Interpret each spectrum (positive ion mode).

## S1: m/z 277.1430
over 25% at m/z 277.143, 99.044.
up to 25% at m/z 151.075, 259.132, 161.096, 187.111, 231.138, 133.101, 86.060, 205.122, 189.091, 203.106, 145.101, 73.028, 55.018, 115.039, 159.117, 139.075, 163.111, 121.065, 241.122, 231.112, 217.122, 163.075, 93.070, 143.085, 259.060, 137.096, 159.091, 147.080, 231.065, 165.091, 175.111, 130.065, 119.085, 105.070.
Ion formula C16H21O4+; adduct and structure open. Estimated probability 1.00. Retention time: 3.3 min.
Annotated peaks: 277.143 precursor; 259.132 C16H19O3+ (loss of H2O); 241.122 C16H17O2+ (loss of 2 H2O); 231.138 C15H19O2+ (loss of CH2O2); 217.122 C14H17O2+ (loss of C2H4O2); 205.122 C13H17O2+ (loss of C3H4O2); 203.106 C13H15O2+ (loss of C3H6O2); 189.091 C12H13O2+ (loss of C4H8O2); 187.111 C13H15O+ (loss of C3H6O3); 175.111 C12H15O+; 165.091 C10H13O2+; 163.111 C11H15O+; 163.075 C10H11O2+; 161.096 C11H13O+; 159.117 C12H15+; 151.075 C9H11O2+; 147.080 C10H11O+; 145.101 C11H13+; 143.085 C11H11+; 139.075 C8H11O2+; 137.096 C9H13O+; 121.065 C8H9O+; 119.085 C9H11+; 115.039 C5H7O3+; 105.070 C8H9+; 99.044 C5H7O2+; 93.070 C7H9+; 73.028 C3H5O2+; 55.018 C3H3O+

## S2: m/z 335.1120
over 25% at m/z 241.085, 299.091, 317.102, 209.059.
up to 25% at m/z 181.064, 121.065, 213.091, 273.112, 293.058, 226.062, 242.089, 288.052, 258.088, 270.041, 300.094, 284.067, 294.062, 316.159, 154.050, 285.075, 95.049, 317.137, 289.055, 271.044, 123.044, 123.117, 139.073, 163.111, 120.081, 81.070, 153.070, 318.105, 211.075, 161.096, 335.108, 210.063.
C17H19O7+; most likely C17H18O7 as [M+H]+. No structure assigned. Estimated probability 0.95. Retention time: 3.3 min.
Annotated peaks: 335.108 precursor; 317.102 C17H17O6+ (loss of H2O); 299.091 C17H15O5+ (loss of 2 H2O); 285.075 C16H13O5+ (loss of CH6O2); 273.112 C16H17O4+ (loss of CH2O3); 241.085 C15H13O3+ (loss of C2H6O4); 226.062 C14H10O3+•; 213.091 C14H13O2+; 209.059 C14H9O2+; 181.064 C13H9O+; 121.065 C8H9O+; 95.049 C6H7O+

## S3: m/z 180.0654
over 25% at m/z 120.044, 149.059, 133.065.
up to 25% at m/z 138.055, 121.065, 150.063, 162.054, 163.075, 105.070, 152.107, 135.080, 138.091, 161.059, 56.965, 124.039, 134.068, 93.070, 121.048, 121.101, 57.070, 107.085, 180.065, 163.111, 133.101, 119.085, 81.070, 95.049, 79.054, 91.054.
C9H10NO3+; most likely C9H9NO3 as [M+H]+. No structure assigned. Estimated probability 0.96. Retention time: 3.3 min.
Chance of each structure for C9H9NO3 [M+H]+: 0.52 N-Acetylanthranilic acid, CC(=O)Nc1ccccc1C(=O)O; 0.07 1-(3-hydroxy-3H-2,1-benzoxazol-1-yl)ethanone, CC(=O)N1OC(O)c2ccccc21; 0.41 something else
Annotated peaks: 180.065 precursor; 162.054 C9H8NO2+ (loss of H2O); 138.055 C7H8NO2+ (loss of C2H2O); 124.039 C6H6NO2+ (loss of C3H4O); 121.065 C8H9O+ (loss of CHNO2); 120.044 C7H6NO+ (loss of C2H4O2); 105.070 C8H9+ (loss of CHNO3); 93.070 C7H9+ (loss of C2HNO3)

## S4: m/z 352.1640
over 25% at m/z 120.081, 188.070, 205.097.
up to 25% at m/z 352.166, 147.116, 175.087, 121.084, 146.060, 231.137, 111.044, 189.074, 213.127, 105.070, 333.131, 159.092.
C20H21N3O3, [M+H]+: H-phe-trp-oh or an isomer (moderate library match). NC(Cc1ccccc1)C(=O)NC(Cc1c[nH]c2ccccc12)C(=O)O. (Carboxylic acids and derivatives). Retention time: 3.3 min.
Annotated peaks: 352.166 precursor; 205.097 C11H13N2O2+; 188.070 C11H10NO2+; 175.087 C10H11N2O+; 159.092 C10H11N2+; 146.060 C9H8NO+; 120.081 C8H10N+

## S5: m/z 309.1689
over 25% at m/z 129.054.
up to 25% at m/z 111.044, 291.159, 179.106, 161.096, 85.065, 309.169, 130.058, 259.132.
Ion formula C17H25O5+; adduct and structure open. Estimated probability 0.97. Retention time: 3.3 min.
Annotated peaks: 309.169 precursor; 291.159 C17H23O4+ (loss of H2O); 179.106 C11H15O2+; 161.096 C11H13O+; 129.054 C6H9O3+; 111.044 C6H7O2+; 85.065 C5H9O+

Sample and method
Organism or sample type: Alternaria
Instrument: Q Exactive
Material: fungal culture extract
Extract: ethyl acetate
Time: 3 weeks
Method: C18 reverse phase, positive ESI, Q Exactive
Title: Chemical and Genetic Fungal Diversity
